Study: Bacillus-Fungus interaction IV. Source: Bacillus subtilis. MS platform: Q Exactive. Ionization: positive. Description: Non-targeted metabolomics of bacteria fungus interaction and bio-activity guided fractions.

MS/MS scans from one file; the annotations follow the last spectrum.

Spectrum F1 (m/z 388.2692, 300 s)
83.086:4[C6H11+] 84.045:42[C4H6NO+] 97.101:4[C7H13+] 102.055:36[C4H8NO2+] 130.050:100[C5H8NO3+] 135.117:5[C10H15+] 148.061:90[C5H10NO4+] 370.259:16[C20H36NO5+ (H2O lost)] 388.270:6[C20H38NO6+ precursor]
Spectrum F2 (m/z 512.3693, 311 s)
84.045:17[C4H6NO+] 102.055:30[C4H8NO2+] 115.087:100[C5H11N2O+] 268.264:12[C17H34NO+] 370.296:6[C21H40NO4+] 398.290:6[C22H40NO5+]
Spectrum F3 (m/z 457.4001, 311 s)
88.076:3[C4H10NO+] 97.101:2[C7H13+] 112.076:5[C6H10NO+] 116.071:39[C5H10NO2+] 158.081:15[C7H12NO3+] 380.316:10[C23H42NO3+ (C3H11NO lost)] 398.327:19[C23H44NO4+ (C3H9N lost)] 457.400:100[C26H53N2O4+ precursor]
Spectrum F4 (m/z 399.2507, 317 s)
83.086:26[C6H11+] 98.984:14[H4O4P+] 101.096:35[C6H13O+ (piece *CCOCCCC)] 125.000:7[C2H6O4P+] 143.011:17[C2H8O5P+] 199.073:100[C6H16O5P+] 299.162:42[C12H28O6P+ (piece *OP(=O)(OCCOCCCC)OCCOCCCC)] 399.251:7[C18H40O7P+ precursor]
Spectrum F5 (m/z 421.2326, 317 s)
90.977:2 91.904:2 141.088:1[C6H14NaO2+] 146.982:27[C2H5NaO4P+] 203.044:7[C6H13NaO4P+] 216.924:1 221.055:7[C6H15NaO5P+] 321.144:31[C12H27NaO6P+] 330.656:1 421.233:100[C18H39NaO7P+ precursor]
Spectrum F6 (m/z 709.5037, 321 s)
81.070:21[C6H9+] 83.086:13[C6H11+] 85.101:7[C6H13+] 95.086:25[C7H11+] 97.101:10[C7H13+] 109.101:13[C8H13+] 111.117:7[C8H15+] 123.117:10[C9H15+] 137.133:4[C10H17+] 299.258:4[C18H35O3+] 313.274:4[C19H37O3+] 537.488:100[C34H65O4+]
Spectrum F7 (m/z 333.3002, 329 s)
85.101:54[C6H13+] 89.060:100 107.070:6[C4H11O3+] 133.086:21 149.060:4 151.097:55[C6H15O4+]
Spectrum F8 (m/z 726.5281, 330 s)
81.070:11[C6H9+] 83.086:9[C6H11+] 85.101:5[C6H13+] 95.086:17[C7H11+] 97.101:7[C7H13+] 109.101:10[C8H13+] 123.117:6[C9H15+] 299.258:4[C18H35O3+] 537.488:100[C34H65O4+]
Spectrum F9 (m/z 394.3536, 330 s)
85.065:24[C5H9O+] 85.101:27[C6H13+] 89.060:88 107.070:8[C4H11O3+] 113.096:24[C7H13O+] 133.086:49 151.097:7[C6H15O4+] 177.112:13 195.123:100[C8H19O5+] 377.327:39[C21H45O5+ (NH3 lost)]
Spectrum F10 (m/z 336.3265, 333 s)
79.055:9[C6H7+] 81.070:90[C6H9+] 83.086:63[C6H11+] 85.101:10[C6H13+] 89.060:12 90.977:8 91.054:10[C7H7+] 91.906:9 93.070:21[C7H9+] 95.086:100[C7H11+] 97.065:10[C6H9O+] 97.101:45[C7H13+] 100.076:15[C5H10NO+] 105.070:14[C8H9+] 107.086:22[C8H11+] 109.101:66[C8H13+] 111.081:11[C7H11O+] 111.117:22[C8H15+] 114.091:17[C6H12NO+] 119.086:21[C9H11+] 121.101:36[C9H13+] 123.117:30[C9H15+] 125.096:10[C8H13O+] 128.107:12[C7H14NO+] 133.101:28[C10H13+] 135.117:37[C10H15+] 137.132:12[C10H17+] 147.117:22[C11H15+] 149.133:16[C11H17+] 151.097:9 161.132:18[C12H17+] 175.148:13[C13H19+] 189.164:9 301.290:43[C22H37+ (H2O + NH3 lost)] 319.300:83[C22H39O+ (NH3 lost)] 336.327:42[C22H42NO+ precursor]
Spectrum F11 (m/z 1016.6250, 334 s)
121.966:2 130.952:2 179.913:3 196.944:3 306.216:9[C15H29N3NaO2+] 323.069:2 344.145:3 351.237:7 377.252:19 391.270:5 449.233:4 467.248:12 481.262:3 553.088:3 580.333:9 629.429:6 693.416:7 700.462:5 772.445:6 790.451:4 903.548:3 1012.233:3 1016.625:100[C50H87N7NaO13+ precursor]
Spectrum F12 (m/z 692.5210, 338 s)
81.070:21[C6H9+] 83.086:16[C6H11+] 85.102:8[C6H13+] 91.902:5 91.907:7 95.086:32[C7H11+] 97.101:15[C7H13+] 109.101:17[C8H13+] 111.117:11[C8H15+] 123.117:9[C9H15+] 137.132:4[C10H17+] 268.263:4[C17H34NO+] 537.487:52[C34H65O4+] 551.504:100[C35H67O4+]
Spectrum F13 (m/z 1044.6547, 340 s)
91.905:2 156.027:1 164.069:1 267.169:3 320.231:14[C16H31N3NaO2+] 347.244:1 348.225:2 360.216:2 365.253:6 366.238:2 368.180:2 375.274:2 377.252:1 391.269:22 419.266:1 445.305:2 463.253:8 481.264:13 558.390:2 594.348:7 657.459:5 702.477:2 707.433:6 728.493:7 800.480:5 818.490:3 843.973:1 931.578:4 1044.658:100[C52H91N7NaO13+ precursor]
Spectrum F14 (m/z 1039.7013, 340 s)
84.045:17[C4H6NO+] 86.097:100[C5H12N+] 102.055:12[C4H8NO2+] 130.050:8[C5H8NO3+] 132.102:5[C6H14NO2+] 154.159:5[C10H20N+] 183.113:7[C9H15N2O2+] 185.165:8[C10H21N2O+] 199.181:32[C11H23N2O+] 201.123:22[C9H17N2O3+] 209.190:4[C14H25O+] 213.160:5[C11H21N2O2+] 226.217:8[C14H28NO+] 227.176:31[C12H23N2O2+] 229.118:13[C10H17N2O4+] 245.186:7[C12H25N2O3+] 283.202:5[C15H27N2O3+] 296.198:6[C15H26N3O3+] 310.238:5[C18H32NO3+] 328.187:13 338.233:20 342.203:8 356.244:22 395.265:8 441.272:13 451.316:7 469.327:10 582.411:7 685.450:31 1022.675:8[C52H92N7O13+ (NH3 lost)]
Spectrum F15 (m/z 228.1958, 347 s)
79.055:7[C6H7+] 81.070:38[C6H9+] 83.086:34[C6H11+] 85.065:4[C5H9O+] 93.070:14[C7H9+] 95.086:100[C7H11+] 97.065:10[C6H9O+] 97.101:34[C7H13+] 107.086:9[C8H11+] 109.101:72[C8H13+] 111.081:14[C7H11O+] 119.086:25[C9H11+] 121.101:6[C9H13+] 123.117:10[C9H15+] 133.102:21[C10H13+ (C3H13NO2 lost)] 135.117:7[C10H15+ (C3H11NO2 lost)] 137.096:7 147.117:13[C11H15+ (C2H11NO2 lost)] 149.133:8[C11H17+ (C2H9NO2 lost)] 151.148:11[C11H19+ (C2H7NO2 lost)] 158.988:4 175.148:83[C13H19+ (2 H2O + NH3 lost)] 193.159:29[C13H21O+ (H2O + NH3 lost)] 211.170:9[C13H23O2+ (NH3 lost)] 228.196:13[C13H26NO2+ precursor]
Spectrum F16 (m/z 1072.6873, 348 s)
91.903:4 117.884:1 141.839:1 154.083:1 161.854:1 175.927:1 248.176:2[C14H22N3O+] 267.168:2[C12H24N2NaO3+] 269.110:1 320.232:16[C16H31N3NaO2+] 348.227:2 365.252:7 366.236:2 375.275:2 388.247:2 391.269:28 463.252:10 473.344:2 481.264:16 512.830:2 586.423:2 594.351:6 677.579:2 685.488:5 707.430:9 712.502:2 756.528:6 828.508:5 834.205:2 846.520:3 959.593:3 1072.688:100[C54H95N7NaO13+ precursor]
Spectrum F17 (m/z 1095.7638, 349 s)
84.045:15[C4H6NO+] 86.097:100[C5H12N+] 91.905:5 102.055:11[C4H8NO2+] 130.050:5[C5H8NO3+] 170.118:5[C9H16NO2+] 185.165:6[C10H21N2O+] 199.181:31[C11H23N2O+] 201.124:21[C9H17N2O3+] 213.160:6[C11H21N2O2+] 227.175:25[C12H23N2O2+] 229.118:14[C10H17N2O4+] 245.188:4 254.248:9[C16H32NO+] 255.170:7[C13H23N2O3+] 283.201:4 296.199:4 328.186:11[C15H26N3O5+] 342.204:4 366.264:17 384.275:15 441.270:14 479.348:7 497.358:9 582.447:4 588.539:4 610.451:6 639.445:4 685.448:24 941.963:4 1050.701:4
Spectrum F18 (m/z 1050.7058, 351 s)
84.045:17[C4H6NO+] 86.097:100[C5H12N+] 102.055:14[C4H8NO2+] 130.050:7[C5H8NO3+] 132.102:6[C6H14NO2+] 154.159:5[C10H20N+] 183.113:8[C9H15N2O2+] 185.165:6[C10H21N2O+] 199.181:29[C11H23N2O+] 201.123:20[C9H17N2O3+] 227.176:26[C12H23N2O2+] 229.119:11 245.187:6[C12H25N2O3+] 254.248:8[C16H32NO+] 283.202:5[C15H27N2O3+] 296.197:6[C15H26N3O3+] 328.187:10[C15H26N3O5+] 338.270:7[C20H36NO3+] 342.202:8[C16H28N3O5+] 366.265:14 384.275:16 395.266:5 441.271:12 479.349:5 497.361:9 592.433:4 610.444:4 685.452:19

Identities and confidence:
F1 (388.2692): Ion C20H38NO6+, likely [M+H]+ of C20H37NO6; structure open.
F2 (512.3693): Ion C27H50N3O6+, likely [M+H]+ of C27H49N3O6; structure open.
Possible structures for C27H49N3O6 [M+H]+ (probability): CCCCCCCCCCCCCCC(O)CC(=O)NC(CCC(=O)O)C(=O)N1CCCC1C(N)=O (in silico): 6%; CCCCCCCCCCCCCCC(O)CC(=O)NC(CCC(=O)O)C(=O)NC1CCCNC1=O (in silico): 4%; other: 90%
F3 (457.4001): Ion formula C26H53N2O4+; adduct and structure open.
F4 (399.2507): C18H39O7P, seen as [M+H]+. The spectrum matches Tri(butoxyethyl)phosphate, CCCCOCCOP(=O)(OCCOCCCC)OCCOCCCC (MSI level 2).
F5 (421.2326): Ion C18H39NaO7P+, likely [M+Na]+ of C18H39O7P; structure open. Class: Organic phosphoric acids and derivatives.
Possible structures for C18H39O7P [M+Na]+ (probability): Tri(butoxyethyl)phosphate, CCCCOCCOP(=O)(OCCOCCCC)OCCOCCCC: 17%; other: 83%
F6 (709.5037): Ion C37H74O10P+, likely [M+H]+ of C37H73O10P; structure open. Class: Glycerophospholipids.
F7 (333.3002): Ion formula C19H41O4+; adduct and structure open. Class: Organooxygen compounds.
F8 (726.5281): phosphatidylglycerol (or its isomer BMP); PG 31:0; C37H73O10P; [M+NH4]+.
F9 (394.3536): Ion C21H48NO5+, likely [M+NH4]+ of C21H44O5; structure open. Class: Organooxygen compounds.
Possible structures for C21H44O5 [M+NH4]+ (probability): 2-[2-[2-(2-tridecoxyethoxy)ethoxy]ethoxy]ethanol, CCCCCCCCCCCCCOCCOCCOCCOCCO: 13%; 2-[2-[2-(2-tridecan-7-yloxyethoxy)ethoxy]ethoxy]ethanol, CCCCCCC(CCCCCC)OCCOCCOCCOCCO: 6%; CCCCCCCCCCCC(C)OCCOCCOCCOCCO (in silico): 4%; other: 77%
F10 (336.3265): Ion C22H42NO+, likely [M+H]+ of C22H41NO; structure open.
F11 (1016.6250): Ion C50H87N7NaO13+, likely [M+Na]+ of C50H87N7O13; structure open. Class: Peptidomimetics.
F12 (692.5210): PE 32:0, C37H74NO8P, [M+H]+; phosphatidylethanolamine by its class-specific fragments.
F13 (1044.6547): Level 2: Surfactin B | C52H91N7O13 | [M+Na]+ | C(CCCCCCC1CC(=O)NC(CCC(=O)O)C(=O)NC(CC(C)C)C(=O)NC(CC(C)C)C(=O)NC(C(C)C)C(=O)NC(CC(=O)O)C(=O)NC(CC(C)C)C(=O)NC(CC(C)C)C(=O)O1)CC(C)C The spectrum does not place double bonds or branches.
F14 (1039.7013): [M+NH4]+ of C52H91N7O13: Surfactin B, CC(C)CCCCCCCCC1CC(=O)NC(CCC(=O)O)C(=O)NC(CC(C)C)C(=O)NC(CC(C)C)C(=O)NC(C(C)C)C(=O)NC(CC(=O)O)C(=O)NC(CC(C)C)C(=O)NC(CC(C)C)C(=O)O1, or an isomer much like it. Class: Peptidomimetics.
Possible structures for C52H91N7O13 [M+NH4]+ (probability): Surfactin B, CC(C)CCCCCCCCC1CC(=O)NC(CCC(=O)O)C(=O)NC(CC(C)C)C(=O)NC(CC(C)C)C(=O)NC(C(C)C)C(=O)NC(CC(=O)O)C(=O)NC(CC(C)C)C(=O)NC(CC(C)C)C(=O)O1: 17%; Surfactin, CCCCCCCCCCCC1CC(=O)NC(CCC(=O)O)C(=O)NC(CC(C)C)C(=O)NC(CC(C)C)C(=O)NC(C(C)C)C(=O)NC(CC(=O)O)C(=O)NC(CC(C)C)C(=O)NC(CC(C)C)C(=O)O1: 9%; CCC(C)C1NC(=O)C(CC(C)C)NC(=O)C(CC(=O)O)NC(=O)C(C(C)C)NC(=O)C(CC(C)C)NC(=O)C(CC(C)C)NC(=O)C(CCC(=O)O)NC(=O)CC(CCCCCCCCC(C)C)OC1=O: 6%; CCC(C)CCCCCCCC1CC(=O)NC(CCC(=O)O)C(=O)NC(CC(C)C)C(=O)NC(CC(C)C)C(=O)NC(C(C)C)C(=O)NC(CC(=O)O)C(=O)NC(CC(C)C)C(=O)NC(CC(C)C)C(=O)O1: 4%; other: 64%
F15 (228.1958): Ion formula C13H26NO2+; adduct and structure open. Class: Fatty Acyls.
F16 (1072.6873): [M+Na]+ of C54H95N7O13: Surfactin D, CC(C)CCCCCCCCCCC1CC(=O)NC(CCC(=O)O)C(=O)NC(CC(C)C)C(=O)NC(CC(C)C)C(=O)NC(C(C)C)C(=O)NC(CC(=O)O)C(=O)NC(CC(C)C)C(=O)NC(CC(C)C)C(=O)O1, or an isomer much like it. Class: Peptidomimetics.
Possible structures for C54H95N7O13 [M+Na]+ (probability): Surfactin D, CC(C)CCCCCCCCCCC1CC(=O)NC(CCC(=O)O)C(=O)NC(CC(C)C)C(=O)NC(CC(C)C)C(=O)NC(C(C)C)C(=O)NC(CC(=O)O)C(=O)NC(CC(C)C)C(=O)NC(CC(C)C)C(=O)O1: 35%; CCC(C)CCCCCCCCC1CC(=O)NC(CCC(=O)OC)C(=O)NC(CC(C)C)C(=O)NC(CC(C)C)C(=O)NC(C(C)C)C(=O)NC(CC(=O)O)C(=O)NC(CC(C)C)C(=O)NC(CC(C)C)C(=O)O1: 9%; CCCC1NC(=O)C(CCC(=O)O)NC(=O)CC(CCCCCCCCCCCC(C)C)OC(=O)C(C(C)C)NC(=O)C(CC(C)C)NC(=O)C(CC(=O)O)NC(=O)C(CC(C)C)NC(=O)C(CC(C)C)NC1=O: 7%; CCC(C)C1NC(=O)C(CC(C)C)NC(=O)C(CC(=O)O)NC(=O)C(C(C)C)NC(=O)C(CC(C)C)NC(=O)C(CC(C)C)NC(=O)C(CCC(=O)O)NC(=O)CC(CCCCCCCCCCC(C)C)OC1=O (in silico): 4%; CCC(C)CCCCCCCCC1CC(=O)NC(CCC(=O)OC)C(=O)NC(CC(C)C)C(=O)NC(CC(C)C)C(=O)NC(C(C)C)C(=O)NC(CC(=O)O)C(=O)NC(CC(C)C)C(=O)NC(C(C)CC)C(=O)O1: 4%; other: 41%
F17 (1095.7638): Ion C56H103N8O13+, likely [M+NH4]+ of C56H99N7O13; structure open. Class: Peptidomimetics.
F18 (1050.7058): Ion C54H96N7O13+, likely [M+H]+ of C54H95N7O13; structure open. Class: Peptidomimetics.
Possible structures for C54H95N7O13 [M+H]+ (probability): Surfactin D, CC(C)CCCCCCCCCCC1CC(=O)NC(CCC(=O)O)C(=O)NC(CC(C)C)C(=O)NC(CC(C)C)C(=O)NC(C(C)C)C(=O)NC(CC(=O)O)C(=O)NC(CC(C)C)C(=O)NC(CC(C)C)C(=O)O1: 7%; CCCCCCCCCCCCCC1CC(=O)NC(CCC(=O)O)C(=O)NC(CC(C)C)C(=O)NC(CC(C)C)C(=O)NC(C(C)C)C(=O)NC(CC(=O)O)C(=O)NC(CC(C)C)C(=O)NC(CC(C)C)C(=O)O1 (in silico): 4%; other: 89%
